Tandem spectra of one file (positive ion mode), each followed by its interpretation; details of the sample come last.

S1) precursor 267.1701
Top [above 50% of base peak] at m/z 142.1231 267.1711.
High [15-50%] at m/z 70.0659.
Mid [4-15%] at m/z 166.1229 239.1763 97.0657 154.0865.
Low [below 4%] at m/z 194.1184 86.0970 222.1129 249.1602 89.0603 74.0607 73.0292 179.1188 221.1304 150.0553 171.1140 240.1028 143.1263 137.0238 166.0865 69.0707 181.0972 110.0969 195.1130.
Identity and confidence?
Fragments: 239.1763 C13H23N2O2+, 166.1229 C10H16NO+, 154.0865 C8H12NO2+, 142.1231 C8H16NO+, 97.0657 C6H9O+, 70.0659 C4H8N+. Composition C14H23N2O3+; not identified further. Likely class: Carboxylic acids and derivatives. Confidence 0.99. RT 9.3 min.

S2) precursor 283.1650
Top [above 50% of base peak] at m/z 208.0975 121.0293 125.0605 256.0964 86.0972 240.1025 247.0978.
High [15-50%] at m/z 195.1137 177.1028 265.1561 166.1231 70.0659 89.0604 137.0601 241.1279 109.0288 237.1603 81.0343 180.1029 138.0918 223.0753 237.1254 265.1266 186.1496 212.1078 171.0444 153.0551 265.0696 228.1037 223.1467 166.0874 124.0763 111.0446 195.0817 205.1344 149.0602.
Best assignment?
Fragments: 208.0975 C11H14NO3+, 125.0605 C7H9O2+, 121.0293 C7H5O2+, 86.0972 C5H12N+. Ion C14H23N2O4+, likely [M+H]+ of C14H22N2O4; structure open. Confidence 0.79. RT 9.1 min.

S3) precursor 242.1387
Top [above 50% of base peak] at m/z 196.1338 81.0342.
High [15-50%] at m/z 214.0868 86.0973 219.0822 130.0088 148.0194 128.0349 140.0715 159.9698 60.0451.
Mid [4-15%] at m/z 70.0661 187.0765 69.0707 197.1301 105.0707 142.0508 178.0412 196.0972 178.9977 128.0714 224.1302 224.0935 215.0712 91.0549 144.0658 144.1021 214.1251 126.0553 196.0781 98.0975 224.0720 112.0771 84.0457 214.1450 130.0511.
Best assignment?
Peaks explained: 196.1338 C11H18NO2+, 128.0349 C5H6NO3+, 86.0973 C5H12N+, 81.0342 C5H5O+. Composition C12H20NO4+; not identified further. Likely class: Carboxylic acids and derivatives. Confidence 1.00. RT 9.2 min.

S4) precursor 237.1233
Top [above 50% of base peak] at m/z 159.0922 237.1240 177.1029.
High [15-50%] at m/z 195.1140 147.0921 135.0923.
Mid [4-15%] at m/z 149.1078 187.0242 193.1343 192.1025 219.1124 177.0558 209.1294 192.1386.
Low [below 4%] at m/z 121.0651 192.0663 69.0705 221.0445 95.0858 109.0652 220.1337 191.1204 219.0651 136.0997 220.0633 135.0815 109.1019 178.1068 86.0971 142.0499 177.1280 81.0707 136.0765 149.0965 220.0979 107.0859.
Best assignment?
Fragments: 195.1140 C10H15N2O2+, 177.1029 C10H13N2O+, 159.0922 C10H11N2+, 147.0921 C9H11N2+. Composition C12H17N2O3+; not identified further. Confidence 1.00. RT 9.3 min.

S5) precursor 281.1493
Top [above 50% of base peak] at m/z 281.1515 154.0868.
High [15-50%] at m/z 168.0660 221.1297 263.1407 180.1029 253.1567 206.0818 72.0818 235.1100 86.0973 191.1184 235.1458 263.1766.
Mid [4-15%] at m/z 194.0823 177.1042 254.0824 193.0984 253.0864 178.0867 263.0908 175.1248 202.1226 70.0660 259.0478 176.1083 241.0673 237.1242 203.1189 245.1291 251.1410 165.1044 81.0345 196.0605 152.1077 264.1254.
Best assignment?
Peaks explained: 263.1407 C14H19N2O3+, 221.1297 C12H17N2O2+, 206.0818 C11H12NO3+, 180.1029 C10H14NO2+, 168.0660 C8H10NO3+, 154.0868 C8H12NO2+. Composition C14H21N2O4+; not identified further. Possibly formed in the source. Confidence 0.99. RT 9.4 min.

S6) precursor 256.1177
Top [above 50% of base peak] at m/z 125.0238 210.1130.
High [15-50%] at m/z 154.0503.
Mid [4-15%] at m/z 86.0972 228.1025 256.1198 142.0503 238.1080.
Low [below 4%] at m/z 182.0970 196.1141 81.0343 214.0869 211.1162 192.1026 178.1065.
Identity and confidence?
Peaks explained: 210.1130 C11H16NO3+, 154.0503 C7H8NO3+, 125.0238 C6H5O3+, 86.0972 C5H12N+. Ion C12H18NO5+, likely [M+H]+ of C12H17NO5; structure open. Likely class: Carboxylic acids and derivatives. Confidence 1.00. RT 9.2 min.

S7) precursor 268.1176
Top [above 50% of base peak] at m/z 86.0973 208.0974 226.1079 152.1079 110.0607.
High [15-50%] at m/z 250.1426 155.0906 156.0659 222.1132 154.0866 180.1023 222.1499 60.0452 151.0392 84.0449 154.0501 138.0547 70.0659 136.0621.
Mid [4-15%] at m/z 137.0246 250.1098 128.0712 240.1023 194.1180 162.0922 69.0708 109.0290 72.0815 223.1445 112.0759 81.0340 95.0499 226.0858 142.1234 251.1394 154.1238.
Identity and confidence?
Main product ions: 208.0974 C11H14NO3+, 86.0973 C5H12N+. Composition C13H18NO5+; not identified further. Likely class: Carboxylic acids and derivatives. Confidence 1.00. RT 9.2 min.

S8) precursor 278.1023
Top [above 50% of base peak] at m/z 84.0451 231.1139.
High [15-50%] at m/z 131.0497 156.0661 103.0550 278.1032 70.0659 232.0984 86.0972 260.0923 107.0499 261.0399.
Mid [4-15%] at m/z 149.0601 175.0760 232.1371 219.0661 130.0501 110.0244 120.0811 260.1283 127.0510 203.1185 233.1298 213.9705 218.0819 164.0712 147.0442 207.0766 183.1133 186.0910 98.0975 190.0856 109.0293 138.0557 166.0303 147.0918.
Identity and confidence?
Assigned ions: 156.0661 C7H10NO3+, 131.0497 C9H7O+, 84.0451 C4H6NO+. Composition C14H16NO5+; not identified further. Confidence 1.00. RT 9.3 min.

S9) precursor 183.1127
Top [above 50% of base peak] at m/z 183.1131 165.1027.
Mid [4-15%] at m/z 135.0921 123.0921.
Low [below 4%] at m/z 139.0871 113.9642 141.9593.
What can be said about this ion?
Composition C9H15N2O2+; not identified further. Confidence 0.99. RT 9.2 min.

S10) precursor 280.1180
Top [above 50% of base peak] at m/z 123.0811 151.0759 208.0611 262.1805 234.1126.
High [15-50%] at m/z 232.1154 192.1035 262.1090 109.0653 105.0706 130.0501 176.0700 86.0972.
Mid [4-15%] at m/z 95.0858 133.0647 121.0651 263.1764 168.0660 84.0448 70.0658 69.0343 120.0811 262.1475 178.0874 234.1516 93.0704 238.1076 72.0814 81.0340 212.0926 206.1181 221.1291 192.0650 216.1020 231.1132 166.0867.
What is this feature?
Main product ions: 151.0759 C9H11O2+, 123.0811 C8H11O+. Composition C14H18NO5+; not identified further. Confidence 1.00. RT 9.3 min.

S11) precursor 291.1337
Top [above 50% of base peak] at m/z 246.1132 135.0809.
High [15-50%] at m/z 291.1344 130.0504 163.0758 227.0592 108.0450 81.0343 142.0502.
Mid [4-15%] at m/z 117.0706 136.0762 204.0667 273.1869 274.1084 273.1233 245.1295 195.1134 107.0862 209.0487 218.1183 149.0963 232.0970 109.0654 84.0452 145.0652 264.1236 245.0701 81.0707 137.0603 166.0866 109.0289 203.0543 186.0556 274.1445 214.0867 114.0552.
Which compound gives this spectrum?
Fragments: 246.1132 C14H16NO3+, 135.0809 C9H11O+, 130.0504 C5H8NO3+. Composition C15H19N2O4+; not identified further. Confidence 0.96. RT 9.4 min.

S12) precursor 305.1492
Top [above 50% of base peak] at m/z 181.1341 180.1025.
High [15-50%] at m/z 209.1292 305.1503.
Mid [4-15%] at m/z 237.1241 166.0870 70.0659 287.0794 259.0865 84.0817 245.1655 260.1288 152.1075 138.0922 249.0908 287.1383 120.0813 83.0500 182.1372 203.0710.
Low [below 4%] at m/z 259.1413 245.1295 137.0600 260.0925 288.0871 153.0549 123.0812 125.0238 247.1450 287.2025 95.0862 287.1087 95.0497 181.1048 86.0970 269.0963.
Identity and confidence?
Assigned ions: 237.1241 C12H17N2O3+, 209.1292 C11H17N2O2+, 181.1341 C10H17N2O+, 180.1025 C10H14NO2+, 166.0870 C9H12NO2+, 70.0659 C4H8N+. Composition C16H21N2O4+; not identified further. Confidence 0.93. RT 9.4 min.

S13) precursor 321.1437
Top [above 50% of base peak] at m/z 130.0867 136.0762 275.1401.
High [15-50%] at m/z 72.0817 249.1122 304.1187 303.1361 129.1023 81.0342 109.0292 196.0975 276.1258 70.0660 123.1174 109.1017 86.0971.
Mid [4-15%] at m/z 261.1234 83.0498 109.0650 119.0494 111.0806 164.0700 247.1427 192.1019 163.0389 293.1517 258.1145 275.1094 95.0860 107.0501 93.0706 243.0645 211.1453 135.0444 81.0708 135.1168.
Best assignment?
Fragments: 304.1187 C16H18NO5+, 275.1401 C15H19N2O3+, 249.1122 C14H17O4+, 136.0762 C8H10NO+, 130.0867 C6H12NO2+, 72.0817 C4H10N+. Ion C16H21N2O5+, likely [M+H]+ of C16H20N2O5; structure open. Confidence 0.79. RT 9.3 min.

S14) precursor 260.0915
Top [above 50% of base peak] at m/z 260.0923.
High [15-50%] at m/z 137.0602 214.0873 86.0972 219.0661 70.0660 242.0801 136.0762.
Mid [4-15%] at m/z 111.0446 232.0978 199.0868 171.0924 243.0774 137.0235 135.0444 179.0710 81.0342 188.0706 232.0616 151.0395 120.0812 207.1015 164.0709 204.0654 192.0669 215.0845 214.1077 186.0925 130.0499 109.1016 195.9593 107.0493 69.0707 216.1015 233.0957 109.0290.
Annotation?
Assigned ions: 219.0661 C12H11O4+, 214.0873 C13H12NO2+, 137.0602 C8H9O2+. Composition C14H14NO4+; not identified further. Confidence 0.98. RT 9.1 min.

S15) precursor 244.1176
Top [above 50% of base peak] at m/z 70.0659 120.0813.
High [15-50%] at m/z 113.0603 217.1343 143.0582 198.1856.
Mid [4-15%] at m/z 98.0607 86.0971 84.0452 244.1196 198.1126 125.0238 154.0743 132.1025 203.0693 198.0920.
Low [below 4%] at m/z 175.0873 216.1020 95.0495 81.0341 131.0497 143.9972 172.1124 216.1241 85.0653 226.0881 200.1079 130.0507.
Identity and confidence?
Main product ions: 120.0813 C8H10N+, 113.0603 C6H9O2+, 70.0659 C4H8N+. Ion C11H18NO5+, likely [M+H]+ of C11H17NO5; structure open. Likely class: Carboxylic acids and derivatives. Confidence 0.86. RT 9.3 min.

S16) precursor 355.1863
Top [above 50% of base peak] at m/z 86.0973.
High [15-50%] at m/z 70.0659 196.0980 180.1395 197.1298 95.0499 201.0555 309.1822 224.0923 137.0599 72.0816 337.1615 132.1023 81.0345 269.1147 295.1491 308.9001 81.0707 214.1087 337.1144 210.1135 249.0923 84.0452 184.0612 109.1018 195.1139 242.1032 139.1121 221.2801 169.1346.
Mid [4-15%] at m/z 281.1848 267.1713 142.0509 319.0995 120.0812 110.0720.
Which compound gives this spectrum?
Peaks explained: 196.0980 C10H14NO3+, 86.0973 C5H12N+, 70.0659 C4H8N+. Tentative composition C17H27N2O6+. Confidence 0.81. RT 9.4 min.

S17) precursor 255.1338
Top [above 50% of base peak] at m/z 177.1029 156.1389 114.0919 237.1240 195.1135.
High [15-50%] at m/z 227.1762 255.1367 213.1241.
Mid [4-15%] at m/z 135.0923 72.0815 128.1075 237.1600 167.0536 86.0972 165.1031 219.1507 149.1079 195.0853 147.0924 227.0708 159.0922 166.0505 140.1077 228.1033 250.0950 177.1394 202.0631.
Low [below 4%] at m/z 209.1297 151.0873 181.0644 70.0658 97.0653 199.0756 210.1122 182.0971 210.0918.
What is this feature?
Peaks explained: 237.1240 C12H17N2O3+, 213.1241 C10H17N2O3+, 195.1135 C10H15N2O2+, 177.1029 C10H13N2O+, 156.1389 C9H18NO+, 114.0919 C6H12NO+. Composition C12H19N2O4+; not identified further. Confidence 1.00. RT 9.3 min.

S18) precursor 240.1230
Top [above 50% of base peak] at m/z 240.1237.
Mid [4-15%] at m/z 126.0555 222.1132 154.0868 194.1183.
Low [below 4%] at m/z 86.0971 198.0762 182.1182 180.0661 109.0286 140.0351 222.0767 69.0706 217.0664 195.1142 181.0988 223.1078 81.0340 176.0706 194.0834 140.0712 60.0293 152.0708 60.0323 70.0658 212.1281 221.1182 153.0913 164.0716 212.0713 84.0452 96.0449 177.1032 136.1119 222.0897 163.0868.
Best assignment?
Composition C12H18NO4+; not identified further. Confidence 1.00. RT 9.4 min.

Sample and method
Source given for the study: cereal vinegar sediment (food)
Mass spectrometer: Q Exactive HF-X
Preparation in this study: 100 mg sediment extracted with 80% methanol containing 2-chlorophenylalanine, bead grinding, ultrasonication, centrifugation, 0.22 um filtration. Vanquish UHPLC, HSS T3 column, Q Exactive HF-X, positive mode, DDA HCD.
Method: positive mode, HSS T3, Q Exactive HF-X
Extract: 80% methanol
Material: cereal vinegar sediment
Study: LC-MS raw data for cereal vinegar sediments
Keywords: cereal vinegar sediment, LC-MS
